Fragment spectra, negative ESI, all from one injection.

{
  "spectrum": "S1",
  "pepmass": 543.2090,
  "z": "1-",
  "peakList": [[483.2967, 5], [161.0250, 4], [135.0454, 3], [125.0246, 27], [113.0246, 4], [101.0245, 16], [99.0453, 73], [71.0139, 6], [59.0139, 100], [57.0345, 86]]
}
Likely formula C25H36O13 ([M-H]-, ion C25H35O13-). Estimated probability 0.98. CE 27.5.
Fragment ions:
  57.0345: C3H5O-
  59.0139: C2H3O2-
  71.0139: C3H3O2-
  99.0453: C5H7O2-
  101.0245: C4H5O3-
  125.0246: C6H5O3-
  161.0250: C9H5O3-

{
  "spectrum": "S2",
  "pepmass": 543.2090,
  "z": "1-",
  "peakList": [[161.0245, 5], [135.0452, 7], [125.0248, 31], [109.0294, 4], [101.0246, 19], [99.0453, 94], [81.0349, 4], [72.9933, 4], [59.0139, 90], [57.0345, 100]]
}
Likely formula C25H36O13 ([M-H]-, ion C25H35O13-). Estimated probability 0.96. CE 27.5.
Fragment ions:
  57.0345: C3H5O-
  59.0139: C2H3O2-
  72.9933: C2HO3-
  81.0349: C5H5O-
  99.0453: C5H7O2-
  101.0246: C4H5O3-
  125.0248: C6H5O3-
  135.0452: C8H7O2-
  161.0245: C9H5O3-

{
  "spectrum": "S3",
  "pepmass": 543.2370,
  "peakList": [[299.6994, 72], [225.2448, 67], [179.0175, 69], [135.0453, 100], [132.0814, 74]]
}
No confident match or formula. CE 27.5.

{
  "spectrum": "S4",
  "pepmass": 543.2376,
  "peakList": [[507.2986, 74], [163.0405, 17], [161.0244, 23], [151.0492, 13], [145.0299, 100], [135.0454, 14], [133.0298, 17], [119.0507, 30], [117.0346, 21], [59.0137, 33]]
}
Unassigned. CE 27.5.

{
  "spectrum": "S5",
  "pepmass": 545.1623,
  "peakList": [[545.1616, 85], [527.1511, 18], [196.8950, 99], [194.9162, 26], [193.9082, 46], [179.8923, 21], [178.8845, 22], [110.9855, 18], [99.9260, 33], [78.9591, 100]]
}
Unknown. CE 27.5.

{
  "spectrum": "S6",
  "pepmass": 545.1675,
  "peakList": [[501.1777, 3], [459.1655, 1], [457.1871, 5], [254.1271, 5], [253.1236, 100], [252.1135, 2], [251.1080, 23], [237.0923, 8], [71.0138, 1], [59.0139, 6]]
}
Unknown. CE 27.5.

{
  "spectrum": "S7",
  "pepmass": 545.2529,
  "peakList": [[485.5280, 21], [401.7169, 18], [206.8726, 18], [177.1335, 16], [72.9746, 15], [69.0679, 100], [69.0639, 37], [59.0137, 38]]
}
Unassigned. CE 27.5.

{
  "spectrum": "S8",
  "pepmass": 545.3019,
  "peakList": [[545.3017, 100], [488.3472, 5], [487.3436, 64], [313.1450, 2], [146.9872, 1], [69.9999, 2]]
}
No annotation. CE 27.5.

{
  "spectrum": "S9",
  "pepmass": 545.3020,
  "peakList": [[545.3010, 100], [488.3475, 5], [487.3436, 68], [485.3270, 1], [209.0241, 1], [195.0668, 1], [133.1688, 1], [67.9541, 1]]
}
No confident match or formula. CE 27.5.

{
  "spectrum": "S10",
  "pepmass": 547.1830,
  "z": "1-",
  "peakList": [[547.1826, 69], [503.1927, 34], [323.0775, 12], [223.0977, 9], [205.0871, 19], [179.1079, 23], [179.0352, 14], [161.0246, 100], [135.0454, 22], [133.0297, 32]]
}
Likely formula C27H32O12 ([M-H]-, ion C27H31O12-). Estimated probability 0.98. CE 27.5.
Fragment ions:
  133.0297: C8H5O2-
  135.0454: C8H7O2-
  161.0246: C9H5O3-
  179.0352: C9H7O4-
  179.1079: C11H15O2-
  205.0871: C12H13O3-
  223.0977: C12H15O4-
  323.0775: C15H15O8-
  503.1927: C26H31O10- (loss of CO2)
  547.1826: C27H31O12- precursor

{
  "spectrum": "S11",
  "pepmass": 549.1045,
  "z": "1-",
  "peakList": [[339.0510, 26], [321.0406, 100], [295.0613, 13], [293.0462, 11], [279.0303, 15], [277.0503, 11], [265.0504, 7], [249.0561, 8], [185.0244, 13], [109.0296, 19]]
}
Likely formula C28H22O12 ([M-H]-, ion C28H21O12-). Estimated probability 0.96. CE 27.5.
Fragment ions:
  109.0296: C6H5O2-
  249.0561: C16H9O3-
  265.0504: C16H9O4-
  277.0503: C17H9O4-
  293.0462: C17H9O5-
  295.0613: C17H11O5-
  339.0510: C18H11O7-

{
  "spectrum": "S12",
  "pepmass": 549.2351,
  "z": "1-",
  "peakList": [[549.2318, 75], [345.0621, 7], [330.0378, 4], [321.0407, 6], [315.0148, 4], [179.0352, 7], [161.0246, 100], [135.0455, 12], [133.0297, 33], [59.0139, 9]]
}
Likely formula C28H38O11 ([M-H]-, ion C28H37O11-). Estimated probability 0.94. CE 27.5.
Structure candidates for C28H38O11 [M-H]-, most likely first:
  CC(C=CC1(O)C(C)CC(=O)CC1(C)C)OC1OC(COC(=O)C=Cc2ccc(O)c(O)c2)C(O)C(O)C1O (0.10)
  other (0.90)
Fragment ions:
  59.0139: C2H3O2-
  133.0297: C8H5O2-
  135.0455: C8H7O2-
  161.0246: C9H5O3-
  179.0352: C9H7O4-
  345.0621: C17H13O8-
  549.2318: C28H37O11- precursor

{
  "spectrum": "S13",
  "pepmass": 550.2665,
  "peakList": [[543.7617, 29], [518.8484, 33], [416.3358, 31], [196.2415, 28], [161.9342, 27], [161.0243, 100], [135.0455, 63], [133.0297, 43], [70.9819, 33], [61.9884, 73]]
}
No confident match or formula. CE 27.5.

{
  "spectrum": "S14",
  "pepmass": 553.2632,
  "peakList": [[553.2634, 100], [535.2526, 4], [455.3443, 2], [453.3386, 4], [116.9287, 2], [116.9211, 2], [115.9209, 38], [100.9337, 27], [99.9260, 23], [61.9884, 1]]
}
No annotation. CE 27.5.

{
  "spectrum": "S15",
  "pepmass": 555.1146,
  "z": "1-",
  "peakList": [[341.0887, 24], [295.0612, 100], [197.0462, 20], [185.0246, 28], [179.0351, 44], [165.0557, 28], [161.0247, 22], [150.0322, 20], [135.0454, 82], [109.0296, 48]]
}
Ion formula C27H23O13-; adduct and structure open. Estimated probability 1.00. CE 27.5.
Fragment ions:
  109.0296: C6H5O2-
  135.0454: C8H7O2-
  150.0322: C8H6O3-•
  161.0247: C9H5O3-
  165.0557: C9H9O3-
  179.0351: C9H7O4-
  197.0462: C9H9O5-
  295.0612: C17H11O5-
  341.0887: C15H17O9-

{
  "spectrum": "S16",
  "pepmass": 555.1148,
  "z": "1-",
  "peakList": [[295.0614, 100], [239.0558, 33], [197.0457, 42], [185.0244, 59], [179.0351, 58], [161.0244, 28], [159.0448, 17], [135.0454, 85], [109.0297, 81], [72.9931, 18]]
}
Likely formula C27H24O13 ([M-H]-, ion C27H23O13-). Estimated probability 0.98. CE 27.5.
Fragment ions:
  72.9931: C2HO3-
  109.0297: C6H5O2-
  135.0454: C8H7O2-
  159.0448: C10H7O2-
  161.0244: C9H5O3-
  179.0351: C9H7O4-
  197.0457: C9H9O5-
  239.0558: C11H11O6-
  295.0614: C17H11O5-

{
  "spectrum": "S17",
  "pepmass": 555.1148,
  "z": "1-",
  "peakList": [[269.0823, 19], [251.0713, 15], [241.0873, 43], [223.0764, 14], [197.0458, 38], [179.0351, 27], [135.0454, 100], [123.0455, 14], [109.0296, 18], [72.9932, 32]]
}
Likely formula C27H24O13 ([M-H]-, ion C27H23O13-). Estimated probability 0.99. CE 27.5.
Fragment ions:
  72.9932: C2HO3-
  109.0296: C6H5O2-
  123.0455: C7H7O2-
  135.0454: C8H7O2-
  179.0351: C9H7O4-
  197.0458: C9H9O5-
  223.0764: C15H11O2-
  241.0873: C15H13O3-
  251.0713: C16H11O3-
  269.0823: C16H13O4-

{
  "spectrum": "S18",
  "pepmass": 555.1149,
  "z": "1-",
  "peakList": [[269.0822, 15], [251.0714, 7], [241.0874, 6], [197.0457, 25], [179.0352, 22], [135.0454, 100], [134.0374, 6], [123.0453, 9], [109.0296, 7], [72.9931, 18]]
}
Likely formula C27H24O13 ([M-H]-, ion C27H23O13-). Estimated probability 0.99. CE 27.5.
Fragment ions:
  72.9931: C2HO3-
  109.0296: C6H5O2-
  123.0453: C7H7O2-
  135.0454: C8H7O2-
  179.0352: C9H7O4-
  197.0457: C9H9O5-
  241.0874: C15H13O3-
  251.0714: C16H11O3-
  269.0822: C16H13O4-

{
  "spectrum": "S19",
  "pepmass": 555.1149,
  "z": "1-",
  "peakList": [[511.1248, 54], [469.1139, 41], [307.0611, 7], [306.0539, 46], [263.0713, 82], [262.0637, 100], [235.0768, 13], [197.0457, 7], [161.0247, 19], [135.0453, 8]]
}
Likely formula C27H24O13 ([M-H]-, ion C27H23O13-). Estimated probability 0.97. CE 27.5.
Structure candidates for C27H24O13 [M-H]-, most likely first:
  O=C(O)CC(=O)OCC1OC(Oc2c(O)cc3c4c(ccc(-c5ccc(O)cc5)c24)C(=O)OC3)C(O)C(O)C1O (0.15)
  other (0.85)
Fragment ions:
  135.0453: C8H7O2-
  161.0247: C9H5O3-
  197.0457: C9H9O5-
  235.0768: C16H11O2-
  262.0637: C17H10O3-•
  263.0713: C17H11O3-
  306.0539: C18H10O5-•
  307.0611: C18H11O5-
  469.1139: C24H21O10- (loss of C3H2O3)
  511.1248: C26H23O11- (loss of CO2)

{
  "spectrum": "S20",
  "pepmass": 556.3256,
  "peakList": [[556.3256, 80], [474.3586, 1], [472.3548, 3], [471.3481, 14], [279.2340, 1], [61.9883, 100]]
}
No confident match or formula. CE 27.5.
